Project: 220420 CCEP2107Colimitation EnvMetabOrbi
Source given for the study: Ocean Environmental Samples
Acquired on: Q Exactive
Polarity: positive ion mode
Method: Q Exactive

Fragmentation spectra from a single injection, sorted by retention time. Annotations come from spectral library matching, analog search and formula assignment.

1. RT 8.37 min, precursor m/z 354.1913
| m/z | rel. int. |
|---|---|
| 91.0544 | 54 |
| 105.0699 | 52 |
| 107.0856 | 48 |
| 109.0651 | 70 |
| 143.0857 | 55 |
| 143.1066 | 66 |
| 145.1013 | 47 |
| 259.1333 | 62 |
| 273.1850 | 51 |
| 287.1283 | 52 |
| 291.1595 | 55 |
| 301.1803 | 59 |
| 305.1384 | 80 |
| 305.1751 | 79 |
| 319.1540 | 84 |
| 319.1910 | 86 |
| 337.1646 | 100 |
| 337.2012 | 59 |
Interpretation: Composition C18H28NO6+; not identified further.
Peak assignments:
- m/z 91.0544 C7H7+
- m/z 105.0699 C8H9+
- m/z 107.0856 C8H11+
- m/z 109.0651 C7H9O+
- m/z 143.0857 C11H11+
- m/z 143.1066 C8H15O2+
- m/z 145.1013 C11H13+
- m/z 259.1333 C16H19O3+ (C2H9NO3 lost)
- m/z 287.1283 C17H19O4+ (CH9NO2 lost)
- m/z 291.1595 C17H23O4+ (CH5NO2 lost)
- m/z 305.1384 C17H21O5+ (CH7NO lost)
- m/z 319.1540 C18H23O5+ (H2O + NH3 lost)
- m/z 337.1646 C18H25O6+ (NH3 lost)

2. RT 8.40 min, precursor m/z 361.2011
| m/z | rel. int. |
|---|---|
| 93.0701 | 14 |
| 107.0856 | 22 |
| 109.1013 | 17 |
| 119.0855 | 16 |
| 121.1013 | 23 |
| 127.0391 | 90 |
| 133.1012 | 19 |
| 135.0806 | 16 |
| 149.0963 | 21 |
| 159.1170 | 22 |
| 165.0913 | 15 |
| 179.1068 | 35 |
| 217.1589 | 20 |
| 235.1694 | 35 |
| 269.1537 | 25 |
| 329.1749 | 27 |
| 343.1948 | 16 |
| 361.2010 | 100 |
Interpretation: Composition C21H29O5+; not identified further.
Peak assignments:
- m/z 93.0701 C7H9+
- m/z 107.0856 C8H11+
- m/z 109.1013 C8H13+
- m/z 119.0855 C9H11+
- m/z 121.1013 C9H13+
- m/z 127.0391 C6H7O3+
- m/z 133.1012 C10H13+
- m/z 135.0806 C9H11O+
- m/z 149.0963 C10H13O+
- m/z 159.1170 C12H15+
- m/z 165.0913 C10H13O2+
- m/z 179.1068 C11H15O2+
- m/z 217.1589 C15H21O+
- m/z 235.1694 C15H23O2+
- m/z 269.1537 C18H21O2+ (C3H8O3 lost)
- m/z 329.1749 C20H25O4+ (CH4O lost)
- m/z 361.2010 C21H29O5+ (precursor)

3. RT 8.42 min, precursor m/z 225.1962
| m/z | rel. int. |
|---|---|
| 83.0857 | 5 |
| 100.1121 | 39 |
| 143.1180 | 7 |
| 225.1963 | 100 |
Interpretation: C13H24N2O, seen as [M+H]+; assigned to Dicyclohexylurea, O=C(NC1CCCCC1)NC1CCCCC1. Likely class: Organic carbonic acids and derivatives.
Candidates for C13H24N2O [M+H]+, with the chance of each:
- Dicyclohexylurea, O=C(NC1CCCCC1)NC1CCCCC1 98%
- none of these 2%
Peak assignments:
- m/z 83.0857 C6H11+ (*C1CCCCC1)
- m/z 100.1121 C6H14N+ (*NC1CCCCC1)
- m/z 143.1180 C7H15N2O+ (*NC(=O)NC1CCCCC1)
- m/z 225.1963 C13H25N2O+ (precursor)

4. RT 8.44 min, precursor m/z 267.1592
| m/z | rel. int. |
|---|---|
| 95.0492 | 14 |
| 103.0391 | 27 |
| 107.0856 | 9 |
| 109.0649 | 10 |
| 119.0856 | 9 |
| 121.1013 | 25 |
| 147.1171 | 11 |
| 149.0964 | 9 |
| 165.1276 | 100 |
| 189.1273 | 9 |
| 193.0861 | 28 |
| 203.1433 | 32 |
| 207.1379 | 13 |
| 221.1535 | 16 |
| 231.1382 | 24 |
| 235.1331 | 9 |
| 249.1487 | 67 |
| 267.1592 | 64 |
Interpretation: Composition C15H23O4+; not identified further.
Peak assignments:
- m/z 95.0492 C6H7O+
- m/z 103.0391 C4H7O3+
- m/z 107.0856 C8H11+
- m/z 109.0649 C7H9O+
- m/z 119.0856 C9H11+
- m/z 121.1013 C9H13+
- m/z 147.1171 C11H15+
- m/z 149.0964 C10H13O+
- m/z 165.1276 C11H17O+
- m/z 189.1273 C13H17O+ (C2H6O3 lost)
- m/z 193.0861 C11H13O3+ (C4H10O lost)
- m/z 203.1433 C14H19O+ (CH2O2 + H2O lost)
- m/z 207.1379 C13H19O2+ (C2H4O2 lost)
- m/z 221.1535 C14H21O2+ (CH2O2 lost)
- m/z 231.1382 C15H19O2+ (2 H2O lost)
- m/z 235.1331 C14H19O3+ (CH4O lost)
- m/z 249.1487 C15H21O3+ (H2O lost)
- m/z 267.1592 C15H23O4+ (precursor)

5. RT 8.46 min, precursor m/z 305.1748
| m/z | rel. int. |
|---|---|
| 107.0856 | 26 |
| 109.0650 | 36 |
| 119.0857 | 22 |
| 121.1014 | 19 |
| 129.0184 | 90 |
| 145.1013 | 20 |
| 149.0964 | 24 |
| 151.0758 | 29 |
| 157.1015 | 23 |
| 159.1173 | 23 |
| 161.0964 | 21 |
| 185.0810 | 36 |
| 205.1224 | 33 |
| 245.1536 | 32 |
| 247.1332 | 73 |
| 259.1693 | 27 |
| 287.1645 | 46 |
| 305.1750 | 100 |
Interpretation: Composition C18H25O4+; not identified further.
Peak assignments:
- m/z 107.0856 C8H11+
- m/z 109.0650 C7H9O+
- m/z 119.0857 C9H11+
- m/z 121.1014 C9H13+
- m/z 129.0184 C5H5O4+
- m/z 145.1013 C11H13+
- m/z 149.0964 C10H13O+
- m/z 151.0758 C9H11O2+
- m/z 157.1015 C12H13+
- m/z 159.1173 C12H15+
- m/z 161.0964 C11H13O+
- m/z 185.0810 C9H13O4+
- m/z 205.1224 C13H17O2+
- m/z 245.1536 C16H21O2+ (C2H4O2 lost)
- m/z 247.1332 C15H19O3+ (C3H6O lost)
- m/z 259.1693 C17H23O2+ (CH2O2 lost)
- m/z 287.1645 C18H23O3+ (H2O lost)
- m/z 305.1750 C18H25O4+ (precursor)

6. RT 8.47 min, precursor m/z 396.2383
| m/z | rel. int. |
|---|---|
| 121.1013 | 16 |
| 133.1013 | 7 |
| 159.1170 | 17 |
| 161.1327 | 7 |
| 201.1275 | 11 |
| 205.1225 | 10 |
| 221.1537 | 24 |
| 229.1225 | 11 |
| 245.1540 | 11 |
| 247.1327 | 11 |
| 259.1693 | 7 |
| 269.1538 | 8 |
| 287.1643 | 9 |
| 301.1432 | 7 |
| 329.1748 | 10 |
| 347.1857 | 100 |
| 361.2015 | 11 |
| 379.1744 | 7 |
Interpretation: Ion C21H34NO6+, likely [M+NH4]+ of C21H30O6; structure open.
Peak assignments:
- m/z 121.1013 C9H13+
- m/z 133.1013 C10H13+
- m/z 159.1170 C12H15+
- m/z 161.1327 C12H17+
- m/z 201.1275 C14H17O+
- m/z 205.1225 C13H17O2+
- m/z 221.1537 C14H21O2+
- m/z 245.1540 C16H21O2+
- m/z 247.1327 C15H19O3+
- m/z 259.1693 C17H23O2+
- m/z 269.1538 C18H21O2+
- m/z 287.1643 C18H23O3+
- m/z 301.1432 C18H21O4+ (C3H13NO2 lost)
- m/z 329.1748 C20H25O4+ (CH9NO2 lost)
- m/z 347.1857 C20H27O5+ (CH7NO lost)
- m/z 361.2015 C21H29O5+ (H2O + NH3 lost)

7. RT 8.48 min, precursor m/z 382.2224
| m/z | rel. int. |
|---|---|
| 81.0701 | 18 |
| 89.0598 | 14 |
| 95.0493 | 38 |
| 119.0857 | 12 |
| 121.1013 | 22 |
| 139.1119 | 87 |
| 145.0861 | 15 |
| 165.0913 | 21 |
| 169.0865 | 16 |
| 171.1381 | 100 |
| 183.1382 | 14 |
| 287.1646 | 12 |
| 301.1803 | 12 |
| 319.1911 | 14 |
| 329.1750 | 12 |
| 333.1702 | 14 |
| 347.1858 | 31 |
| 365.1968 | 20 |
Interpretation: Ion C20H32NO6+, likely [M+NH4]+ of C20H28O6; structure open.
Peak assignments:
- m/z 81.0701 C6H9+
- m/z 89.0598 C4H9O2+
- m/z 95.0493 C6H7O+
- m/z 119.0857 C9H11+
- m/z 121.1013 C9H13+
- m/z 139.1119 C9H15O+
- m/z 145.0861 C7H13O3+
- m/z 165.0913 C10H13O2+
- m/z 169.0865 C9H13O3+
- m/z 171.1381 C10H19O2+
- m/z 183.1382 C11H19O2+
- m/z 287.1646 C18H23O3+ (C2H9NO3 lost)
- m/z 301.1803 C19H25O3+ (CH7NO3 lost)
- m/z 319.1911 C19H27O4+ (CH5NO2 lost)
- m/z 329.1750 C20H25O4+ (2 H2O + NH3 lost)
- m/z 333.1702 C19H25O5+ (CH7NO lost)
- m/z 347.1858 C20H27O5+ (H2O + NH3 lost)
- m/z 365.1968 C20H29O6+ (NH3 lost)

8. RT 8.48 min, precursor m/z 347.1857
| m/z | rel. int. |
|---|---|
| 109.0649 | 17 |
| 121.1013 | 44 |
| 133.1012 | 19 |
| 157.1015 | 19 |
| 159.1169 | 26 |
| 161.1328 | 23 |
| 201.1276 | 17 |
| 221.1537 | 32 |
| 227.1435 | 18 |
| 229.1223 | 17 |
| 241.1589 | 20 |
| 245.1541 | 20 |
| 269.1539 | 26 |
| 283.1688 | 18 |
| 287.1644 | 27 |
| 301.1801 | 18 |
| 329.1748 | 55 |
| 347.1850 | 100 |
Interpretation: Composition C20H27O5+; not identified further.
Peak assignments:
- m/z 109.0649 C7H9O+
- m/z 121.1013 C9H13+
- m/z 133.1012 C10H13+
- m/z 157.1015 C12H13+
- m/z 159.1169 C12H15+
- m/z 161.1328 C12H17+
- m/z 201.1276 C14H17O+
- m/z 221.1537 C14H21O2+
- m/z 227.1435 C16H19O+
- m/z 229.1223 C15H17O2+
- m/z 241.1589 C17H21O+
- m/z 245.1541 C16H21O2+
- m/z 269.1539 C18H21O2+ (C2H6O3 lost)
- m/z 283.1688 C19H23O2+ (CH2O2 + H2O lost)
- m/z 287.1644 C18H23O3+ (C2H4O2 lost)
- m/z 301.1801 C19H25O3+ (CH2O2 lost)
- m/z 329.1748 C20H25O4+ (H2O lost)
- m/z 347.1850 C20H27O5+ (precursor)

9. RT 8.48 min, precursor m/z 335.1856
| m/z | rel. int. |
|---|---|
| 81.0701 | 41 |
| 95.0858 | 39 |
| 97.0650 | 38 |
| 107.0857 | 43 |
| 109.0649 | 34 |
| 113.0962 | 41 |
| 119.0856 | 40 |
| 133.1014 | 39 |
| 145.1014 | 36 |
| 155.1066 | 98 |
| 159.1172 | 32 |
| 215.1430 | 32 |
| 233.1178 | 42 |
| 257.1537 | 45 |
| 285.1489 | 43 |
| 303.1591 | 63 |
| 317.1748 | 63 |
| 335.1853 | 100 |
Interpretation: Composition C19H27O5+; not identified further.
Peak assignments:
- m/z 81.0701 C6H9+
- m/z 95.0858 C7H11+
- m/z 97.0650 C6H9O+
- m/z 107.0857 C8H11+
- m/z 109.0649 C7H9O+
- m/z 113.0962 C7H13O+
- m/z 119.0856 C9H11+
- m/z 133.1014 C10H13+
- m/z 145.1014 C11H13+
- m/z 155.1066 C9H15O2+
- m/z 159.1172 C12H15+
- m/z 215.1430 C15H19O+
- m/z 233.1178 C14H17O3+
- m/z 257.1537 C17H21O2+ (C2H6O3 lost)
- m/z 285.1489 C18H21O3+ (CH6O2 lost)
- m/z 303.1591 C18H23O4+ (CH4O lost)
- m/z 317.1748 C19H25O4+ (H2O lost)
- m/z 335.1853 C19H27O5+ (precursor)

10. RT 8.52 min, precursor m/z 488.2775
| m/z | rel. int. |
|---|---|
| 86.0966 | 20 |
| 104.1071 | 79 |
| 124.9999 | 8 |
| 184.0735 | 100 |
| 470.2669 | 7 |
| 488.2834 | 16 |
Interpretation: Level 3: LPC 16:4 | C24H42NO7P | [M+H]+.
Peak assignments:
- m/z 86.0966 C5H12N+
- m/z 104.1071 C5H14NO+
- m/z 124.9999 C2H6O4P+
- m/z 184.0735 C5H15NO4P+
- m/z 470.2669 C24H41NO6P+ (H2O lost)
- m/z 488.2834 C24H43NO7P+ (precursor)

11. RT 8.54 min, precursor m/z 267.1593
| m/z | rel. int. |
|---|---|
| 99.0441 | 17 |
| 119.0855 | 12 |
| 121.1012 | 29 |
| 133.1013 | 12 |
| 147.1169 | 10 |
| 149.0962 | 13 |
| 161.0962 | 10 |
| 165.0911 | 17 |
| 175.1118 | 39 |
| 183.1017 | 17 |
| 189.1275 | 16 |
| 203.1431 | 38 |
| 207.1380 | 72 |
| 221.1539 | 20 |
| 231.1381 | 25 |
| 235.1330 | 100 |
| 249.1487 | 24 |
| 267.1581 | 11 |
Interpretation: Composition C15H23O4+; not identified further.
Peak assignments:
- m/z 99.0441 C5H7O2+
- m/z 119.0855 C9H11+
- m/z 121.1012 C9H13+
- m/z 133.1013 C10H13+
- m/z 147.1169 C11H15+
- m/z 149.0962 C10H13O+
- m/z 161.0962 C11H13O+
- m/z 165.0911 C10H13O2+
- m/z 175.1118 C12H15O+ (C3H8O3 lost)
- m/z 183.1017 C10H15O3+ (C5H8O lost)
- m/z 189.1275 C13H17O+ (C2H6O3 lost)
- m/z 203.1431 C14H19O+ (CH2O2 + H2O lost)
- m/z 207.1380 C13H19O2+ (C2H4O2 lost)
- m/z 221.1539 C14H21O2+ (CH2O2 lost)
- m/z 231.1381 C15H19O2+ (2 H2O lost)
- m/z 235.1330 C14H19O3+ (CH4O lost)
- m/z 249.1487 C15H21O3+ (H2O lost)
- m/z 267.1581 C15H23O4+ (precursor)

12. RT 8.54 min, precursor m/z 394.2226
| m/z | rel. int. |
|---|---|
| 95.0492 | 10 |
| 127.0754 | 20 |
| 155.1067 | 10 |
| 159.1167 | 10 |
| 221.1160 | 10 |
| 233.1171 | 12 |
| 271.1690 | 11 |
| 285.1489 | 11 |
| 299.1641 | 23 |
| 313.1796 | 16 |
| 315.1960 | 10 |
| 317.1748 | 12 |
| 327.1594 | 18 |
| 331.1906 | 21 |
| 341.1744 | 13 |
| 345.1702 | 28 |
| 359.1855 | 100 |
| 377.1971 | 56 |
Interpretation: Ion C21H32NO6+, likely [M+NH4]+ of C21H28O6; structure open.
Peak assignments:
- m/z 95.0492 C6H7O+
- m/z 127.0754 C7H11O2+
- m/z 155.1067 C9H15O2+
- m/z 159.1167 C12H15+
- m/z 233.1171 C14H17O3+
- m/z 271.1690 C18H23O2+
- m/z 285.1489 C18H21O3+
- m/z 299.1641 C19H23O3+ (C2H9NO3 lost)
- m/z 313.1796 C20H25O3+ (CH7NO3 lost)
- m/z 315.1960 C20H27O3+ (CH5NO3 lost)
- m/z 317.1748 C19H25O4+ (C2H7NO2 lost)
- m/z 327.1594 C20H23O4+ (CH9NO2 lost)
- m/z 331.1906 C20H27O4+ (CH5NO2 lost)
- m/z 341.1744 C21H25O4+ (2 H2O + NH3 lost)
- m/z 345.1702 C20H25O5+ (CH7NO lost)
- m/z 359.1855 C21H27O5+ (H2O + NH3 lost)
- m/z 377.1971 C21H29O6+ (NH3 lost)

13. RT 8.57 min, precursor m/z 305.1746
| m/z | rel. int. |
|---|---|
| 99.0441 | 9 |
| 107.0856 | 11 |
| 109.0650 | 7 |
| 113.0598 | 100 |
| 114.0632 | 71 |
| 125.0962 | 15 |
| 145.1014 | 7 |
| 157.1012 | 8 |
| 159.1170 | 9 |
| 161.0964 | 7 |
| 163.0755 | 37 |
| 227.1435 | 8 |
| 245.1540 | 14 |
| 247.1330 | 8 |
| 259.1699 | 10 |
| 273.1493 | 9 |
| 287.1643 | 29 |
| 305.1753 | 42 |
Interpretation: Composition C18H25O4+; not identified further.
Peak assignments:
- m/z 99.0441 C5H7O2+
- m/z 107.0856 C8H11+
- m/z 109.0650 C7H9O+
- m/z 113.0598 C6H9O2+
- m/z 125.0962 C8H13O+
- m/z 145.1014 C11H13+
- m/z 157.1012 C12H13+
- m/z 159.1170 C12H15+
- m/z 161.0964 C11H13O+
- m/z 163.0755 C10H11O2+
- m/z 227.1435 C16H19O+ (C2H6O3 lost)
- m/z 245.1540 C16H21O2+ (C2H4O2 lost)
- m/z 247.1330 C15H19O3+ (C3H6O lost)
- m/z 259.1699 C17H23O2+ (CH2O2 lost)
- m/z 273.1493 C17H21O3+ (CH4O lost)
- m/z 287.1643 C18H23O3+ (H2O lost)
- m/z 305.1753 C18H25O4+ (precursor)

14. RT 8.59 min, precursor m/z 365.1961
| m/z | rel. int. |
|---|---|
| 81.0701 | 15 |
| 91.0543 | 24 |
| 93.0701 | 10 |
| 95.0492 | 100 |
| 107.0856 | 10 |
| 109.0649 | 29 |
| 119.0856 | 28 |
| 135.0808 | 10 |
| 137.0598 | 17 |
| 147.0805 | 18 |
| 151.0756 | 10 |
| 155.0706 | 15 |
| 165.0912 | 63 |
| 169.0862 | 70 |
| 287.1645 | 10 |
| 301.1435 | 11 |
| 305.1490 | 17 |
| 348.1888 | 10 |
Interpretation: Composition C20H29O6+; not identified further.
Peak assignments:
- m/z 81.0701 C6H9+
- m/z 91.0543 C7H7+
- m/z 93.0701 C7H9+
- m/z 95.0492 C6H7O+
- m/z 107.0856 C8H11+
- m/z 109.0649 C7H9O+
- m/z 119.0856 C9H11+
- m/z 135.0808 C9H11O+
- m/z 137.0598 C8H9O2+
- m/z 147.0805 C10H11O+
- m/z 151.0756 C9H11O2+
- m/z 155.0706 C8H11O3+
- m/z 165.0912 C10H13O2+
- m/z 169.0862 C9H13O3+
- m/z 287.1645 C18H23O3+ (C2H6O3 lost)
- m/z 301.1435 C18H21O4+ (C2H8O2 lost)

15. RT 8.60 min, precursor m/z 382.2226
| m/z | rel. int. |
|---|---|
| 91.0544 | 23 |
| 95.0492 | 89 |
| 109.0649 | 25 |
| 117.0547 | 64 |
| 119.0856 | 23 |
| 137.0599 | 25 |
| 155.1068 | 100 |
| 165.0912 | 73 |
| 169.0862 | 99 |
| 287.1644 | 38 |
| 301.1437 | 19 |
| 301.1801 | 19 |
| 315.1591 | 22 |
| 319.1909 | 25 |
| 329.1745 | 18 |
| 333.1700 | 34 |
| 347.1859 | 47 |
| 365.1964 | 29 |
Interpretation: Ion C20H32NO6+, likely [M+NH4]+ of C20H28O6; structure open.
Peak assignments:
- m/z 91.0544 C7H7+
- m/z 95.0492 C6H7O+
- m/z 109.0649 C7H9O+
- m/z 117.0547 C5H9O3+
- m/z 119.0856 C9H11+
- m/z 137.0599 C8H9O2+
- m/z 155.1068 C9H15O2+
- m/z 165.0912 C10H13O2+
- m/z 169.0862 C9H13O3+
- m/z 287.1644 C18H23O3+ (C2H9NO3 lost)
- m/z 301.1437 C18H21O4+ (C2H11NO2 lost)
- m/z 301.1801 C19H25O3+ (CH7NO3 lost)
- m/z 315.1591 C19H23O4+ (CH9NO2 lost)
- m/z 319.1909 C19H27O4+ (CH5NO2 lost)
- m/z 329.1745 C20H25O4+ (2 H2O + NH3 lost)
- m/z 333.1700 C19H25O5+ (CH7NO lost)
- m/z 347.1859 C20H27O5+ (H2O + NH3 lost)
- m/z 365.1964 C20H29O6+ (NH3 lost)

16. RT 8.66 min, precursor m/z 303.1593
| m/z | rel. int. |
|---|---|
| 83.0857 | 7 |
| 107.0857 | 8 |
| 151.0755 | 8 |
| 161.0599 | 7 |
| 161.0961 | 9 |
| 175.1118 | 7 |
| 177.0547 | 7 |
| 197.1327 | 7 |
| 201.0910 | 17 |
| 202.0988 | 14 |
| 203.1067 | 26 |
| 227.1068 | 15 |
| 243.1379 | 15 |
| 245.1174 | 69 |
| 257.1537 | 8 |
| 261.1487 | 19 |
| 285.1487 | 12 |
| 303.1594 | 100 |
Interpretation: Composition C18H23O4+; not identified further.
Peak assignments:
- m/z 83.0857 C6H11+
- m/z 107.0857 C8H11+
- m/z 151.0755 C9H11O2+
- m/z 161.0599 C10H9O2+
- m/z 161.0961 C11H13O+
- m/z 175.1118 C12H15O+
- m/z 177.0547 C10H9O3+
- m/z 197.1327 C15H17+
- m/z 201.0910 C13H13O2+
- m/z 202.0988 C13H14O2+•
- m/z 203.1067 C13H15O2+
- m/z 227.1068 C15H15O2+ (C3H8O2 lost)
- m/z 243.1379 C16H19O2+ (C2H4O2 lost)
- m/z 245.1174 C15H17O3+ (C3H6O lost)
- m/z 257.1537 C17H21O2+ (CH2O2 lost)
- m/z 261.1487 C16H21O3+ (C2H2O lost)
- m/z 285.1487 C18H21O3+ (H2O lost)
- m/z 303.1594 C18H23O4+ (precursor)

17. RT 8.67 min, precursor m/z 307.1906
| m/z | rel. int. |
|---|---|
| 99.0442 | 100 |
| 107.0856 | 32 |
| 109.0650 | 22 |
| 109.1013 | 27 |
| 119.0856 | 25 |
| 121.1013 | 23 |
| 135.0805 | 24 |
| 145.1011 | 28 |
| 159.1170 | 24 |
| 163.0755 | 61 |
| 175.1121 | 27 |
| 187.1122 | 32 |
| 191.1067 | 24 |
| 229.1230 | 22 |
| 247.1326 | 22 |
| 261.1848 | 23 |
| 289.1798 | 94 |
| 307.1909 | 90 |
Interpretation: Composition C18H27O4+; not identified further.
Peak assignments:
- m/z 99.0442 C5H7O2+
- m/z 107.0856 C8H11+
- m/z 109.0650 C7H9O+
- m/z 109.1013 C8H13+
- m/z 119.0856 C9H11+
- m/z 121.1013 C9H13+
- m/z 135.0805 C9H11O+
- m/z 145.1011 C11H13+
- m/z 159.1170 C12H15+
- m/z 163.0755 C10H11O2+
- m/z 175.1121 C12H15O+
- m/z 187.1122 C13H15O+
- m/z 191.1067 C12H15O2+
- m/z 229.1230 C15H17O2+ (C3H10O2 lost)
- m/z 247.1326 C15H19O3+ (C3H8O lost)
- m/z 261.1848 C17H25O2+ (CH2O2 lost)
- m/z 289.1798 C18H25O3+ (H2O lost)
- m/z 307.1909 C18H27O4+ (precursor)

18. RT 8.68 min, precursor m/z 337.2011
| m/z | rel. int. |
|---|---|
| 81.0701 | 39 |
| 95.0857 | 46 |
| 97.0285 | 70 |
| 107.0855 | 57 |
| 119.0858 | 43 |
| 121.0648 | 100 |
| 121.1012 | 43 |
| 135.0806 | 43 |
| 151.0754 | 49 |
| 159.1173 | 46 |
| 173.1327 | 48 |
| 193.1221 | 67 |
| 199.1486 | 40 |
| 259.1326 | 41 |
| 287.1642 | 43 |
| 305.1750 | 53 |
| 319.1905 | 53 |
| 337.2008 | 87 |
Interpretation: Composition C19H29O5+; not identified further.
Peak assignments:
- m/z 81.0701 C6H9+
- m/z 95.0857 C7H11+
- m/z 97.0285 C5H5O2+
- m/z 107.0855 C8H11+
- m/z 119.0858 C9H11+
- m/z 121.0648 C8H9O+
- m/z 121.1012 C9H13+
- m/z 135.0806 C9H11O+
- m/z 151.0754 C9H11O2+
- m/z 159.1173 C12H15+
- m/z 173.1327 C13H17+
- m/z 193.1221 C12H17O2+
- m/z 199.1486 C15H19+
- m/z 259.1326 C16H19O3+ (C3H10O2 lost)
- m/z 287.1642 C18H23O3+ (CH6O2 lost)
- m/z 305.1750 C18H25O4+ (CH4O lost)
- m/z 319.1905 C19H27O4+ (H2O lost)
- m/z 337.2008 C19H29O5+ (precursor)

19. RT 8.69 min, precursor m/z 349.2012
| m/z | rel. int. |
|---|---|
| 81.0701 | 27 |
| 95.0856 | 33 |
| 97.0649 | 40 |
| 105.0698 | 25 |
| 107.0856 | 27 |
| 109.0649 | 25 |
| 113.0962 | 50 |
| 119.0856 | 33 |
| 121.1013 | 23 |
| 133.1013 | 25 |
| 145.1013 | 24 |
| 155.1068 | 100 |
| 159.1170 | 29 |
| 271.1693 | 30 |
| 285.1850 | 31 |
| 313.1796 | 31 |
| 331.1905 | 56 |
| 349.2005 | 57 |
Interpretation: Composition C20H29O5+; not identified further.
Peak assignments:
- m/z 81.0701 C6H9+
- m/z 95.0856 C7H11+
- m/z 97.0649 C6H9O+
- m/z 105.0698 C8H9+
- m/z 107.0856 C8H11+
- m/z 109.0649 C7H9O+
- m/z 113.0962 C7H13O+
- m/z 119.0856 C9H11+
- m/z 121.1013 C9H13+
- m/z 133.1013 C10H13+
- m/z 145.1013 C11H13+
- m/z 155.1068 C9H15O2+
- m/z 159.1170 C12H15+
- m/z 271.1693 C18H23O2+ (C2H6O3 lost)
- m/z 285.1850 C19H25O2+ (CH2O2 + H2O lost)
- m/z 313.1796 C20H25O3+ (2 H2O lost)
- m/z 331.1905 C20H27O4+ (H2O lost)
- m/z 349.2005 C20H29O5+ (precursor)

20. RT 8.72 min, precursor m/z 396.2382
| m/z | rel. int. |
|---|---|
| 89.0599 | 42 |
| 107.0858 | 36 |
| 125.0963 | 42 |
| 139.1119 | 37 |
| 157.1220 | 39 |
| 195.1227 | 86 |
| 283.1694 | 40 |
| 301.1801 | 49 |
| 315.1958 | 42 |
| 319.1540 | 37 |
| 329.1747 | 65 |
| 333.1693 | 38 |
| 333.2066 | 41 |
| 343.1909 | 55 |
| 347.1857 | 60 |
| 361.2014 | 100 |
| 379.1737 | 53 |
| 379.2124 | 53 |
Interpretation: Ion C21H34NO6+, likely [M+NH4]+ of C21H30O6; structure open.
Peak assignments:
- m/z 107.0858 C8H11+
- m/z 125.0963 C8H13O+
- m/z 139.1119 C9H15O+
- m/z 157.1220 C9H17O2+
- m/z 195.1227 C8H19O5+
- m/z 283.1694 C19H23O2+
- m/z 301.1801 C19H25O3+ (C2H9NO3 lost)
- m/z 315.1958 C20H27O3+ (CH7NO3 lost)
- m/z 319.1540 C18H23O5+ (C3H11NO lost)
- m/z 329.1747 C20H25O4+ (CH9NO2 lost)
- m/z 333.1693 C19H25O5+ (C2H9NO lost)
- m/z 333.2066 C20H29O4+ (CH5NO2 lost)
- m/z 343.1909 C21H27O4+ (2 H2O + NH3 lost)
- m/z 347.1857 C20H27O5+ (CH7NO lost)
- m/z 361.2014 C21H29O5+ (H2O + NH3 lost)
- m/z 379.2124 C21H31O6+ (NH3 lost)

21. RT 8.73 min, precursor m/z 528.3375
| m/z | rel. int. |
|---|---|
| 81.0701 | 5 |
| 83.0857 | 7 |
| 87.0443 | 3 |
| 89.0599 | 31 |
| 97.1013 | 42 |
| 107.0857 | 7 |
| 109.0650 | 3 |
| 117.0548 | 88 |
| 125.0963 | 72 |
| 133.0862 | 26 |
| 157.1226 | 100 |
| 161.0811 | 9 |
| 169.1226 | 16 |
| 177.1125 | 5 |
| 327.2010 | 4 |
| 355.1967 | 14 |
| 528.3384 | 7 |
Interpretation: Ion C24H50NO11+, likely [M+NH4]+ of C24H46O11; structure open.
Peak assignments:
- m/z 81.0701 C6H9+
- m/z 83.0857 C6H11+
- m/z 89.0599 C4H9O2+
- m/z 97.1013 C7H13+
- m/z 107.0857 C8H11+
- m/z 117.0548 C5H9O3+
- m/z 125.0963 C8H13O+
- m/z 133.0862 C6H13O3+
- m/z 157.1226 C9H17O2+
- m/z 161.0811 C7H13O4+
- m/z 169.1226 C10H17O2+
- m/z 177.1125 C8H17O4+
- m/z 355.1967 C15H31O9+
- m/z 528.3384 C24H50NO11+ (precursor)

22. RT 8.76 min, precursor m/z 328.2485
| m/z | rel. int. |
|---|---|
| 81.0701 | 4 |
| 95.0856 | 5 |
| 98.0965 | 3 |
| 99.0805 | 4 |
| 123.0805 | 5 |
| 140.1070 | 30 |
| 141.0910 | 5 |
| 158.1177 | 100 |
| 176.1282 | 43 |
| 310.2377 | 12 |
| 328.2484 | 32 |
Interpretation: [M+H]+ of C18H33NO4; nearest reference CC(C)CC1NC(=O)CCCCCCCC(C)OC(=O)CC1O, or a close isomer.
Peak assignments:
- m/z 123.0805 C8H11O+
- m/z 140.1070 C8H14NO+
- m/z 158.1177 C8H16NO2+
- m/z 176.1282 C8H18NO3+
- m/z 310.2377 C18H32NO3+ (H2O lost)
- m/z 328.2484 C18H34NO4+ (precursor)

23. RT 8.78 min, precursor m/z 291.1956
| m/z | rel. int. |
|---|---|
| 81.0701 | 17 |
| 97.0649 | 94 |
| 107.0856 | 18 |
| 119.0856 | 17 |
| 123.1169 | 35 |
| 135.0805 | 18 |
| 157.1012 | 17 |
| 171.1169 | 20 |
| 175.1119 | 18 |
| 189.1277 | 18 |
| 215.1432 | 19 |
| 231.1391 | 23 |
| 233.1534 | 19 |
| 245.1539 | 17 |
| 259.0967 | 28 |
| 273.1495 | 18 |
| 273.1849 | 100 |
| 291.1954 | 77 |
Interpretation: Composition C18H27O3+; not identified further.
Peak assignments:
- m/z 81.0701 C6H9+
- m/z 97.0649 C6H9O+
- m/z 107.0856 C8H11+
- m/z 119.0856 C9H11+
- m/z 123.1169 C9H15+
- m/z 135.0805 C9H11O+
- m/z 157.1012 C12H13+
- m/z 171.1169 C13H15+
- m/z 175.1119 C12H15O+
- m/z 189.1277 C13H17O+
- m/z 215.1432 C15H19O+ (C3H8O2 lost)
- m/z 231.1391 C15H19O2+ (C3H8O lost)
- m/z 233.1534 C15H21O2+ (C3H6O lost)
- m/z 245.1539 C16H21O2+ (C2H6O lost)
- m/z 273.1849 C18H25O2+ (H2O lost)
- m/z 291.1954 C18H27O3+ (precursor)

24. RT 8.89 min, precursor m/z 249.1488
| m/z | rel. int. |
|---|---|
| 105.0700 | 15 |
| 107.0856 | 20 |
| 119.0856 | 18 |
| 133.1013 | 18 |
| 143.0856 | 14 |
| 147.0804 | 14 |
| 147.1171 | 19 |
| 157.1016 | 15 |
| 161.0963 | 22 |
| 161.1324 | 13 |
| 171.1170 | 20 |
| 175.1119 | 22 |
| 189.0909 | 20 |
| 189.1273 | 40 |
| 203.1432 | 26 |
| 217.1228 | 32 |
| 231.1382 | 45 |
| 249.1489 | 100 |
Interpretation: Ion C15H21O3+, likely [M+H]+ of C15H20O3; structure open. Likely class: Prenol lipids.
Peak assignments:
- m/z 105.0700 C8H9+
- m/z 107.0856 C8H11+
- m/z 119.0856 C9H11+
- m/z 133.1013 C10H13+
- m/z 143.0856 C11H11+
- m/z 147.0804 C10H11O+
- m/z 147.1171 C11H15+
- m/z 157.1016 C12H13+ (C3H8O3 lost)
- m/z 161.0963 C11H13O+ (C4H8O2 lost)
- m/z 161.1324 C12H17+ (C3H4O3 lost)
- m/z 171.1170 C13H15+ (C2H6O3 lost)
- m/z 175.1119 C12H15O+ (C3H6O2 lost)
- m/z 189.0909 C12H13O2+ (C3H8O lost)
- m/z 189.1273 C13H17O+ (C2H4O2 lost)
- m/z 203.1432 C14H19O+ (CH2O2 lost)
- m/z 217.1228 C14H17O2+ (CH4O lost)
- m/z 231.1382 C15H19O2+ (H2O lost)
- m/z 249.1489 C15H21O3+ (precursor)

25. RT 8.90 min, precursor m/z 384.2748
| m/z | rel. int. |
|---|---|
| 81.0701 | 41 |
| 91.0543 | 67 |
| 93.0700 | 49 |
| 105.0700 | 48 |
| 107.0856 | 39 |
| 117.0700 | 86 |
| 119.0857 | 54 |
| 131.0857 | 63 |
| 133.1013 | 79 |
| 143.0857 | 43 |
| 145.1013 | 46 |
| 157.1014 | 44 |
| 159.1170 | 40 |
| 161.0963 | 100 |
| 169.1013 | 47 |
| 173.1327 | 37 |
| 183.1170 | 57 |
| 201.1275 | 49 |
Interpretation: Ion C21H38NO5+, likely [M+NH4]+ of C21H34O5; structure open.
Peak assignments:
- m/z 81.0701 C6H9+
- m/z 91.0543 C7H7+
- m/z 93.0700 C7H9+
- m/z 105.0700 C8H9+
- m/z 107.0856 C8H11+
- m/z 117.0700 C9H9+
- m/z 119.0857 C9H11+
- m/z 131.0857 C10H11+
- m/z 133.1013 C10H13+
- m/z 143.0857 C11H11+
- m/z 145.1013 C11H13+
- m/z 157.1014 C12H13+
- m/z 159.1170 C12H15+
- m/z 161.0963 C11H13O+
- m/z 169.1013 C13H13+
- m/z 173.1327 C13H17+
- m/z 183.1170 C14H15+
- m/z 201.1275 C14H17O+

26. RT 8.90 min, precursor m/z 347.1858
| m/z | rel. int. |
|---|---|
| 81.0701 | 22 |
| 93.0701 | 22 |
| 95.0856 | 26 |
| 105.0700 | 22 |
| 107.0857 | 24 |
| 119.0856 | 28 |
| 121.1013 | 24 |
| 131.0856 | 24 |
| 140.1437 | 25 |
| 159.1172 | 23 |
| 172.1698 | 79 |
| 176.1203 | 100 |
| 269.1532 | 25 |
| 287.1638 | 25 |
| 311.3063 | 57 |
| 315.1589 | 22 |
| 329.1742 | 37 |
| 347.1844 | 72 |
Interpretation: Composition C20H27O5+; not identified further.
Peak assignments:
- m/z 81.0701 C6H9+
- m/z 93.0701 C7H9+
- m/z 95.0856 C7H11+
- m/z 105.0700 C8H9+
- m/z 107.0857 C8H11+
- m/z 119.0856 C9H11+
- m/z 121.1013 C9H13+
- m/z 131.0856 C10H11+
- m/z 159.1172 C12H15+
- m/z 176.1203 C12H16O+•
- m/z 269.1532 C18H21O2+ (C2H6O3 lost)
- m/z 287.1638 C18H23O3+ (C2H4O2 lost)
- m/z 315.1589 C19H23O4+ (CH4O lost)
- m/z 329.1742 C20H25O4+ (H2O lost)
- m/z 347.1844 C20H27O5+ (precursor)

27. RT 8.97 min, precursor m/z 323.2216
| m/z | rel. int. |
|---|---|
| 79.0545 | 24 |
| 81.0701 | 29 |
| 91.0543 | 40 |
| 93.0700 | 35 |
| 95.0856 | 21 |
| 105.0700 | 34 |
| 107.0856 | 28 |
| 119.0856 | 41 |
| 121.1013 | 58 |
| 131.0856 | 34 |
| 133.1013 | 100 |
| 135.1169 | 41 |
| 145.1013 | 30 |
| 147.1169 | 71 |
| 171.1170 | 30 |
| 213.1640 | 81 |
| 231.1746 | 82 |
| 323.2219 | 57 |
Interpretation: Composition C19H31O4+; not identified further.
Peak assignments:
- m/z 79.0545 C6H7+
- m/z 81.0701 C6H9+
- m/z 91.0543 C7H7+
- m/z 93.0700 C7H9+
- m/z 95.0856 C7H11+
- m/z 105.0700 C8H9+
- m/z 107.0856 C8H11+
- m/z 119.0856 C9H11+
- m/z 121.1013 C9H13+
- m/z 131.0856 C10H11+
- m/z 133.1013 C10H13+
- m/z 135.1169 C10H15+
- m/z 145.1013 C11H13+
- m/z 147.1169 C11H15+
- m/z 171.1170 C13H15+
- m/z 213.1640 C16H21+
- m/z 231.1746 C16H23O+ (C3H8O3 lost)
- m/z 323.2219 C19H31O4+ (precursor)

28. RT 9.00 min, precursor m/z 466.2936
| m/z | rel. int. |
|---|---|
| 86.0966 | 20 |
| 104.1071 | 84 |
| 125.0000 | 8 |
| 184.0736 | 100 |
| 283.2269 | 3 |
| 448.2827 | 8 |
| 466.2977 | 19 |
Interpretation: [M+H]+ of LPC 14:1, C22H44NO7P (rule-based lipid annotation).
Peak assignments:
- m/z 86.0966 C5H12N+
- m/z 104.1071 C5H14NO+
- m/z 125.0000 C2H6O4P+
- m/z 184.0736 C5H15NO4P+
- m/z 448.2827 C22H43NO6P+ (H2O lost)
- m/z 466.2977 C22H45NO7P+ (precursor)

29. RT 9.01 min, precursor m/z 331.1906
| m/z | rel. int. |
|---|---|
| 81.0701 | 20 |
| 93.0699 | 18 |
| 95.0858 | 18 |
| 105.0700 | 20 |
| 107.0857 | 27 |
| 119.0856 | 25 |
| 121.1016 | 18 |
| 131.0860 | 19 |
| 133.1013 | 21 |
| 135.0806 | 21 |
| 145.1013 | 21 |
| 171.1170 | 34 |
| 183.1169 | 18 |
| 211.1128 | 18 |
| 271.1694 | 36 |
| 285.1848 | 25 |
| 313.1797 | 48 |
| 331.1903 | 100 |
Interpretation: Composition C20H27O4+; not identified further.
Peak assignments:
- m/z 81.0701 C6H9+
- m/z 93.0699 C7H9+
- m/z 95.0858 C7H11+
- m/z 105.0700 C8H9+
- m/z 107.0857 C8H11+
- m/z 119.0856 C9H11+
- m/z 121.1016 C9H13+
- m/z 131.0860 C10H11+
- m/z 133.1013 C10H13+
- m/z 135.0806 C9H11O+
- m/z 145.1013 C11H13+
- m/z 171.1170 C13H15+
- m/z 183.1169 C14H15+
- m/z 211.1128 C15H15O+
- m/z 271.1694 C18H23O2+ (C2H4O2 lost)
- m/z 285.1848 C19H25O2+ (CH2O2 lost)
- m/z 313.1797 C20H25O3+ (H2O lost)
- m/z 331.1903 C20H27O4+ (precursor)
